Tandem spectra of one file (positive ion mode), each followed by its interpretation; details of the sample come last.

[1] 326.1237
206.0806 (32) C11H12NO3+
234.1122 (26) C13H16NO3+ (loss of C2H4O4)
248.0915 (88) C13H14NO4+ (loss of C2H6O3)
262.1085 (47) C14H16NO4+ (loss of CH2O2 + H2O)
266.1022 (100) C13H16NO5+ (loss of C2H4O2)
276.0871 (30) C14H14NO5+ (loss of CH6O2)
280.1172 (41) C14H18NO5+ (loss of CH2O2)
290.1039 (38)
291.1237 (37)
294.0974 (36) C14H16NO6+ (loss of CH4O)
308.1135 (97) C15H18NO6+ (loss of H2O)
308.1495 (48)
309.1381 (53)
326.1237 (78) precursor
Call: Ion formula C15H20NO7+; adduct and structure open. Estimated probability 1.00. RT 236 s.

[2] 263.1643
119.0856 (9) C9H11+
133.1012 (8) C10H13+
147.0805 (9) C10H11O+
157.1014 (8) C12H13+
159.1170 (8) C12H15+
161.0963 (9) C11H13O+
185.0963 (9) C13H13O+ (loss of C3H10O2)
189.0910 (9) C12H13O2+ (loss of C4H10O)
203.1065 (12) C13H15O2+ (loss of C3H8O)
203.1429 (10) C14H19O+ (loss of C2H4O2)
217.1224 (8) C14H17O2+ (loss of C2H6O)
245.1174 (11)
245.1539 (11) C16H21O2+ (loss of H2O)
263.1638 (100) precursor
Call: Ion formula C16H23O3+; adduct and structure open. Estimated probability 1.00. RT 457 s.

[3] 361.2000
93.0703 (9) C7H9+
95.0857 (9) C7H11+
107.0857 (9) C8H11+
121.1011 (8) C9H13+
123.0804 (8)
219.1383 (8) C14H19O2+
301.1802 (9) C19H25O3+ (loss of C2H4O2)
311.1642 (9) C20H23O3+ (loss of CH6O2)
315.1593 (8) C19H23O4+ (loss of C2H6O)
315.1954 (8) C20H27O3+ (loss of CH2O2)
325.1793 (8) C21H25O3+ (loss of 2 H2O)
329.1742 (15) C20H25O4+ (loss of CH4O)
343.1902 (15) C21H27O4+ (loss of H2O)
361.1991 (100) precursor
Call: Best ion formula, uncertain: C21H29O5+. Estimated probability 0.81. RT 556 s.

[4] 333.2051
107.0855 (11) C8H11+
109.0649 (10) C7H9O+
119.0858 (11) C9H11+
125.0962 (11) C8H13O+
157.1015 (11) C12H13+
185.1328 (10) C14H17+
227.1431 (11) C16H19O+
255.1378 (11) C17H19O2+ (loss of C3H10O2)
273.1485 (10) C17H21O3+ (loss of C3H8O)
287.1642 (10) C18H23O3+ (loss of C2H6O)
287.2003 (9) C19H27O2+ (loss of CH2O2)
315.1592 (17)
315.1956 (18) C20H27O3+ (loss of H2O)
333.2045 (100) precursor
Call: Ion formula C20H29O4+; adduct and structure open. Estimated probability 1.00. RT 504 s.

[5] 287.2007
97.0649 (38) C6H9O+
109.0648 (40) C7H9O+
119.0857 (37) C9H11+
145.1014 (36) C11H13+
157.1016 (53) C12H13+
159.1170 (55) C12H15+
171.1164 (42) C13H15+
185.1318 (39) C14H17+
227.1060 (38)
227.1428 (55) C16H19O+ (loss of C3H8O)
241.1594 (57) C17H21O+ (loss of C2H6O)
269.1534 (72)
269.1899 (81) C19H25O+ (loss of H2O)
287.1997 (100) precursor
Call: Ion formula C19H27O2+; adduct and structure open. Estimated probability 1.00. RT 560 s.

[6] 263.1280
105.0699 (25) C8H9+
121.0649 (23) C8H9O+
133.0647 (19) C9H9O+
135.0804 (24) C9H11O+
151.0755 (66)
171.1169 (17) C13H15+ (loss of C2H4O4)
175.1118 (23) C12H15O+ (loss of C3H4O3)
189.1273 (29) C13H17O+ (loss of C2H2O3)
199.1116 (17) C14H15O+ (loss of CH2O2 + H2O)
203.1062 (16) C13H15O2+ (loss of C2H4O2)
217.1225 (97) C14H17O2+ (loss of CH2O2)
235.1329 (26)
245.1166 (18) C15H17O3+ (loss of H2O)
263.1259 (100) precursor
Call: Level 3: C15H18O4 | [M+H]+ | CC1C(=O)OC2C3=C(CO)C(=O)C=CC3(C)CCC12 or isomer Ambiguous: 9-(hydroxymethyl)-3,6-dimethyl-3,3a,4,5,9a,9b-hexahydroazuleno[4,5-b]furan-2,7-dione (CC1=C2C(=O)C=C(CO)C2C2OC(=O)C(C)C2CC1) fits too. RT 380 s.

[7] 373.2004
97.0648 (8) C6H9O+
107.0856 (9) C8H11+
109.0650 (12) C7H9O+
119.0854 (9) C9H11+
121.1012 (8) C9H13+
123.0804 (8)
125.0601 (13) C7H9O2+
145.1014 (11) C11H13+
157.1010 (8) C12H13+
159.1171 (12) C12H15+
183.1165 (8) C14H15+
253.1598 (12) C18H21O+
355.1907 (18) C22H27O4+ (loss of H2O)
373.1996 (100) precursor
Call: Ion formula C22H29O5+; adduct and structure open. Estimated probability 1.00. RT 555 s.
Chance of each structure: Neoquassin, COC1=CC(C)C2CC3OC(O)CC4C(C)=C(OC)C(=O)C(C2(C)C1=O)C34C as [M+H-H2O]+: 0.26; COC(=O)C(=O)C1CCC2C3CC(=O)C4=CC(=O)CCC4(C)C3CCC12C as [M+H]+: 0.04; something else: 0.70

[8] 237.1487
105.0337 (25)
121.1013 (23) C9H13+
135.0805 (23) C9H11O+
149.0962 (23) C10H13O+ (loss of C4H8O2)
159.1171 (23) C12H15+ (loss of C2H6O3)
163.0755 (36) C10H11O2+ (loss of C4H10O)
163.1119 (22) C11H15O+ (loss of C3H6O2)
177.0911 (38) C11H13O2+ (loss of C3H8O)
177.1273 (33) C12H17O+ (loss of C2H4O2)
179.1067 (23) C11H15O2+ (loss of C3H6O)
191.1067 (74) C12H15O2+ (loss of C2H6O)
191.1430 (27) C13H19O+ (loss of CH2O2)
219.1381 (38) C14H19O2+ (loss of H2O)
237.1479 (100) precursor
Call: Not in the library, but it fragments like Damsin (C=C1C(=O)OC2C1CCC(C)C1CCC(=O)C12C) offset by -12.0000 = -C. That gives C14H20O3 ([M+H]+). The scaffold is a hypothesis. RT 468 s.

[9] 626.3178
95.0491 (10) C6H7O+
97.0648 (34) C6H9O+
107.0492 (10) C7H7O+
121.0649 (12) C8H9O+
125.0598 (25) C7H9O2+
153.0547 (11) C8H9O3+
165.0549 (12) C9H9O3+
167.0711 (13) C9H11O3+
185.0811 (100) C9H13O4+
255.1226 (11) C13H19O5+
263.1276 (15) C15H19O4+
311.1488 (13) C16H23O6+
555.2610 (23) C31H39O9+ (loss of H9NO3)
573.2711 (26) C31H41O10+ (loss of 2 H2O + NH3)
Call: Ion C31H48NO12+, likely [M+NH4]+ of C31H44O12; structure open. Estimated probability 0.96. RT 385 s.

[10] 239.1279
107.0855 (15) C8H11+
109.0648 (16) C7H9O+
119.0856 (16) C9H11+
123.0804 (15)
133.1012 (24) C10H13+
137.0598 (17)
161.0963 (21) C11H13O+ (loss of C2H6O3)
165.0911 (100) C10H13O2+ (loss of C3H6O2)
175.1119 (33) C12H15O+ (loss of CH2O2 + H2O)
179.1066 (27) C11H15O2+ (loss of C2H4O2)
193.1223 (55) C12H17O2+ (loss of CH2O2)
203.1066 (18) C13H15O2+ (loss of 2 H2O)
221.1173 (74) C13H17O3+ (loss of H2O)
239.1270 (67) precursor
Call: Level 3: related to the [M+H-H2O]+ ion of artemisinin, CC1CCC2C(C)C(=O)OC3OC4(C)CCC1C32OO4, with -C2H2 (-26.0157 Da). That gives C13H19O4+. The scaffold is a hypothesis. RT 341 s.

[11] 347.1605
241.0984 (16)
242.1048 (4)
255.1115 (4)
255.1389 (3)
283.1074 (5) C16H15N2O3+ (loss of C2H8O2)
287.1402 (5)
301.1118 (4)
301.1475 (5)
312.1147 (5)
315.1341 (100) C17H19N2O4+ (loss of CH4O)
329.1129 (6)
329.1476 (8)
330.1276 (4)
347.1605 (77) precursor
Call: Ion C18H23N2O5+, likely [M+H]+ of C18H22N2O5; structure open. Estimated probability 0.91. RT 231 s.

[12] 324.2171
95.0856 (10) C7H11+
97.0648 (12) C6H9O+
109.0648 (8) C7H9O+
113.0961 (23) C7H13O+
151.0756 (9) C9H11O2+
155.1066 (100) C9H15O2+
193.1585 (13) C13H21O+
205.1223 (9) C13H17O2+
231.1381 (12) C15H19O2+ (loss of C3H11NO2)
233.1536 (85) C15H21O2+ (loss of C3H9NO2)
249.1481 (12) C15H21O3+ (loss of C3H9NO)
264.1146 (12)
289.1797 (16) C18H25O3+ (loss of H2O + NH3)
307.1906 (22) C18H27O4+ (loss of NH3)
Call: Ion C18H30NO4+, likely [M+NH4]+ of C18H26O4; structure open. Estimated probability 0.93. RT 556 s.

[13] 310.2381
81.0701 (23) C6H9+
93.0702 (22) C7H9+
95.0857 (24) C7H11+
107.0856 (23) C8H11+
109.1014 (23) C8H13+
111.0443 (22) C6H7O2+
113.0961 (22) C7H13O+
121.1014 (22) C9H13+
163.1118 (34) C11H15O+
165.1281 (26) C11H17O+
247.2057 (49) C17H27O+ (loss of CH5NO2)
275.2007 (97) C18H27O2+ (loss of H2O + NH3)
292.2279 (24) C18H30NO2+ (loss of H2O)
293.2110 (100) C18H29O3+ (loss of NH3)
Call: Ion formula C18H32NO3+; adduct and structure open. Estimated probability 0.99. RT 585 s.

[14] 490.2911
81.0700 (4)
86.0966 (13) C5H12N+
95.0858 (4)
97.0650 (8)
99.0443 (5)
104.1071 (100) C5H14NO+
113.0598 (4)
123.0805 (5)
146.9820 (19) C2H5NaO4P+
285.2433 (13) C17H33O3+
418.1393 (5)
431.2173 (67) C19H37NaO7P+ (loss of C3H9N)
454.1146 (5)
490.2948 (21) precursor
Call: Tentative: LPC 14:0 (C22H46NO7P, [M+Na]+). RT 582 s.

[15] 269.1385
121.0648 (3)
131.0856 (3)
135.0804 (30) C9H11O+
149.0962 (5) C10H13O+
159.0805 (4)
163.0754 (6) C10H11O2+
177.0910 (5) C11H13O2+ (loss of C3H8O3)
191.1068 (6) C12H15O2+ (loss of C2H6O3)
195.1016 (100) C11H15O3+ (loss of C3H6O2)
209.1172 (20) C12H17O3+ (loss of C2H4O2)
219.1021 (3)
237.1120 (5) C13H17O4+ (loss of CH4O)
251.1272 (4) C14H19O4+ (loss of H2O)
269.1376 (9) precursor
Call: Ion formula C14H21O5+; adduct and structure open. Estimated probability 1.00. RT 376 s.

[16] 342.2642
93.0700 (26) C7H9+
95.0856 (34) C7H11+
109.1013 (30) C8H13+
123.1169 (21) C9H15+
133.1013 (22) C10H13+
137.1326 (21) C10H17+
229.1954 (50) C17H25+
247.2059 (63) C17H27O+ (loss of C2H9NO3)
257.1903 (25) C18H25O+ (loss of CH11NO3)
275.2008 (100) C18H27O2+ (loss of CH9NO2)
289.2164 (23) C19H29O2+ (loss of 2 H2O + NH3)
293.2112 (22) C18H29O3+ (loss of CH7NO)
307.2270 (29) C19H31O3+ (loss of H2O + NH3)
325.2383 (23) C19H33O4+ (loss of NH3)
Call: Ion formula C19H36NO4+; adduct and structure open. Estimated probability 1.00. RT 610 s.

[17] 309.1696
93.0700 (24) C7H9+
109.1014 (27) C8H13+
121.1011 (23) C9H13+
123.0804 (25)
165.0909 (22) C10H13O2+
225.1116 (32) C12H17O4+ (loss of C5H8O)
231.1378 (26) C15H19O2+ (loss of C2H6O3)
249.1473 (23)
263.1651 (26) C16H23O3+ (loss of CH2O2)
273.1834 (25)
277.1432 (23) C16H21O4+ (loss of CH4O)
291.1588 (44) C17H23O4+ (loss of H2O)
291.1951 (23)
309.1682 (100) precursor
Call: Ion formula C17H25O5+; adduct and structure open. Estimated probability 0.97. RT 490 s.

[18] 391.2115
93.0699 (8) C7H9+
95.0855 (8) C7H11+
119.0857 (8) C9H11+
123.0803 (8)
133.1008 (9) C10H13+
149.0235 (100) C8H5O3+
161.0960 (8) C11H13O+
167.0340 (8) C8H7O4+
171.1169 (8) C13H15+
313.1802 (7) C20H25O3+ (loss of C2H6O3)
355.1903 (9) C22H27O4+ (loss of 2 H2O)
359.1477 (11)
373.2013 (18) C22H29O5+ (loss of H2O)
391.2113 (53) precursor
Call: Ion formula C22H31O6+; adduct and structure open. Estimated probability 1.00. RT 497 s.

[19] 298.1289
165.0910 (10) C10H13O2+
175.0754 (11) C11H11O2+
192.1018 (13) C11H14NO2+
207.1016 (13) C12H15O3+ (loss of C2H5NO3)
208.1332 (16) C12H18NO2+ (loss of C2H2O4)
220.0970 (9) C12H14NO3+ (loss of C2H6O3)
224.1281 (27) C12H18NO3+ (loss of C2H2O3)
234.1123 (10) C13H16NO3+ (loss of CH2O2 + H2O)
238.1072 (17) C12H16NO4+ (loss of C2H4O2)
252.1233 (35) C13H18NO4+ (loss of CH2O2)
252.1596 (11)
280.0819 (12)
280.1186 (21) C14H18NO5+ (loss of H2O)
298.1292 (100) precursor
Call: Ion C14H20NO6+, likely [M+H]+ of C14H19NO6; structure open. Estimated probability 0.87. RT 182 s.

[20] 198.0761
122.0600 (3)
123.0679 (2)
124.0759 (3)
138.0550 (20) C7H8NO2+ (loss of C2H4O2)
140.1068 (3)
152.0707 (100) C8H10NO2+ (loss of CH2O2)
166.0500 (6) C8H8NO3+ (loss of CH4O)
170.0809 (2)
180.0317 (4)
180.0654 (74) C9H10NO3+ (loss of H2O)
180.1010 (4)
180.1378 (3)
181.0258 (2)
198.0755 (29) precursor
Call: Ion C9H12NO4+, likely [M+H]+ of C9H11NO4; structure open. Estimated probability 0.89. RT 62 s.

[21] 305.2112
107.0857 (30) C8H11+
119.0855 (34) C9H11+
143.0857 (38) C11H11+
145.1012 (33) C11H13+
157.1013 (39) C12H13+
159.1169 (100) C12H15+
171.1169 (53) C13H15+
183.1166 (31)
185.1327 (51) C14H17+
231.1380 (37) C15H19O2+ (loss of C4H10O)
245.1539 (32) C16H21O2+ (loss of C3H8O)
287.1642 (54)
287.2007 (43) C19H27O2+ (loss of H2O)
305.2096 (88) precursor
Call: Ion formula C19H29O3+; adduct and structure open. Estimated probability 1.00. RT 560 s.

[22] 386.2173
103.0389 (5) C4H7O3+
107.0854 (5) C8H11+
109.1012 (5) C8H13+
164.1071 (10) C10H14NO+
205.1233 (5) C13H17O2+
206.1541 (70) C13H20NO+
224.1647 (100) C13H22NO2+
294.1701 (9) C16H24NO4+ (loss of C3H8O3)
305.1745 (5) C18H25O4+ (loss of CH7NO3)
319.1535 (6) C18H23O5+ (loss of CH9NO2)
323.1849 (5) C18H27O5+ (loss of CH5NO2)
337.1633 (5)
345.1666 (5)
351.1801 (8) C19H27O6+ (loss of H2O + NH3)
Call: Ion formula C19H32NO7+; adduct and structure open. Estimated probability 1.00. RT 479 s.

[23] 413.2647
83.0493 (45) C5H7O+
93.0700 (31) C7H9+
95.0492 (39) C6H7O+
95.0856 (26) C7H11+
107.0855 (35) C8H11+
121.1012 (30) C9H13+
135.0806 (31) C9H11O+
139.1118 (47) C9H15O+
163.1118 (42) C11H15O+
165.0911 (93) C10H13O2+
179.1432 (27) C12H19O+
360.2180 (68) C21H30NO4+ (loss of 2 H2O + NH3)
378.2281 (100) C21H32NO5+ (loss of H2O + NH3)
396.2390 (46) C21H34NO6+ (loss of NH3)
Call: Ion formula C21H37N2O6+; adduct and structure open. Estimated probability 0.97. RT 494 s.

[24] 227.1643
81.0701 (30) C6H9+
90.9767 (25)
95.0855 (21) C7H11+
97.0649 (24) C6H9O+
107.0856 (32) C8H11+
121.1012 (23) C9H13+
125.0962 (29) C8H13O+
131.0856 (25) C10H11+ (loss of C3H12O3)
133.1012 (100) C10H13+ (loss of C3H10O3)
149.1326 (19) C11H17+ (loss of C2H6O3)
163.1483 (22) C12H19+ (loss of CH2O2 + H2O)
173.1326 (89) C13H17+ (loss of 3 H2O)
191.1431 (40) C13H19O+ (loss of 2 H2O)
209.1531 (90) C13H21O2+ (loss of H2O)
Call: Ion formula C13H23O3+; adduct and structure open. Estimated probability 1.00. RT 492 s.

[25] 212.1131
85.0286 (100) C4H5O2+
97.0285 (10) C5H5O2+
99.0441 (6) C5H7O2+
124.0395 (4)
127.0390 (55) C6H7O3+ (loss of CH11NO3)
145.0496 (60) C6H9O4+ (loss of CH9NO2)
163.0601 (9) C6H11O5+ (loss of CH7NO)
166.0973 (4)
176.0562 (4)
180.0868 (10) C6H14NO5+ (loss of CH4O)
194.0442 (3)
194.0650 (8)
194.0809 (6)
194.1156 (2)
Call: Ion C7H18NO6+, likely [M+NH4]+ of C7H14O6; structure open. Class: Organooxygen compounds. Estimated probability 0.97. RT 53 s.
Chance of each structure for C7H14O6 [M+NH4]+: Methyl beta-galactoside, COC1OC(CO)C(O)C(O)C1O: 0.50; 1-(5-hydroxy-4-methoxy-1,3-dioxan-2-yl)ethane-1,2-diol, COC1OC(C(O)CO)OCC1O: 0.11; something else: 0.39

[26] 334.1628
93.0700 (4) C7H9+
95.0855 (4) C7H11+
97.0649 (13) C6H9O+
99.0443 (4) C5H7O2+
101.0598 (5) C5H9O2+
109.0649 (5) C7H9O+
113.0597 (6) C6H9O2+
115.0755 (4) C6H11O2+
123.0803 (4)
131.0704 (6) C6H11O3+
206.0789 (59) C9H13NNaO3+
316.1592 (4)
317.1754 (11)
334.1637 (100) precursor
Call: Ion formula C16H25NNaO5+; adduct and structure open. This ion alone may not settle the call. Estimated probability 0.91. RT 424 s.

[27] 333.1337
115.0390 (23) C5H7O3+
135.0806 (12) C9H11O+
181.0856 (11) C10H13O3+
185.0963 (12) C13H13O+
213.0912 (24) C14H13O2+
217.0863 (11) C13H13O3+
227.1072 (15) C15H15O2+
241.0861 (11) C15H13O3+ (loss of C3H8O3)
255.1014 (11) C16H15O3+ (loss of C2H6O3)
259.0966 (30) C15H15O4+ (loss of C3H6O2)
287.1282 (100) C17H19O4+ (loss of CH2O2)
315.1246 (14)
315.1911 (12)
333.1331 (18) precursor
Call: Ion C18H21O6+, likely [M+H]+ of C18H20O6; structure open. Estimated probability 0.84. RT 570 s.

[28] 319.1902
95.0855 (12) C7H11+
107.0857 (13) C8H11+
145.1011 (22) C11H13+
163.1118 (22) C11H15O+
171.1167 (12) C13H15+
175.1119 (12) C12H15O+
259.1341 (12)
259.1700 (12) C17H23O2+ (loss of C2H4O2)
273.1828 (12)
283.1693 (21) C19H23O2+ (loss of 2 H2O)
287.1644 (16) C18H23O3+ (loss of CH4O)
301.1439 (13)
301.1798 (52) C19H25O3+ (loss of H2O)
319.1898 (100) precursor
Call: Ion formula C19H27O4+; adduct and structure open. Estimated probability 1.00. RT 503 s.

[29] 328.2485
93.0700 (21) C7H9+
95.0856 (29) C7H11+
119.0857 (21) C9H11+
159.1170 (21) C12H15+
201.1637 (21) C15H21+
215.1799 (66) C16H23+
219.1747 (26) C15H23O+
233.1902 (56) C16H25O+ (loss of C2H9NO3)
243.1747 (53) C17H23O+ (loss of CH11NO3)
261.1853 (100) C17H25O2+ (loss of CH9NO2)
275.2010 (38) C18H27O2+ (loss of 2 H2O + NH3)
279.1956 (22) C17H27O3+ (loss of CH7NO)
293.2112 (49) C18H29O3+ (loss of H2O + NH3)
311.2212 (21) C18H31O4+ (loss of NH3)
Call: Ion formula C18H34NO4+; adduct and structure open. Estimated probability 1.00. RT 596 s.

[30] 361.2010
95.0856 (10) C7H11+
107.0855 (12) C8H11+
109.0651 (11) C7H9O+
119.0857 (11) C9H11+
123.0807 (10)
133.1014 (12) C10H13+
145.1011 (10) C11H13+
161.0963 (10) C11H13O+
283.1688 (11) C19H23O2+ (loss of C2H6O3)
315.1965 (13) C20H27O3+ (loss of CH2O2)
325.1792 (11) C21H25O3+ (loss of 2 H2O)
343.1527 (10)
343.1905 (21) C21H27O4+ (loss of H2O)
361.2001 (100) precursor
Call: Ion formula C21H29O5+; adduct and structure open. Estimated probability 1.00. RT 518 s.

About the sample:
Source given for the study: environmental samples
Acquired on: Q Exactive
Study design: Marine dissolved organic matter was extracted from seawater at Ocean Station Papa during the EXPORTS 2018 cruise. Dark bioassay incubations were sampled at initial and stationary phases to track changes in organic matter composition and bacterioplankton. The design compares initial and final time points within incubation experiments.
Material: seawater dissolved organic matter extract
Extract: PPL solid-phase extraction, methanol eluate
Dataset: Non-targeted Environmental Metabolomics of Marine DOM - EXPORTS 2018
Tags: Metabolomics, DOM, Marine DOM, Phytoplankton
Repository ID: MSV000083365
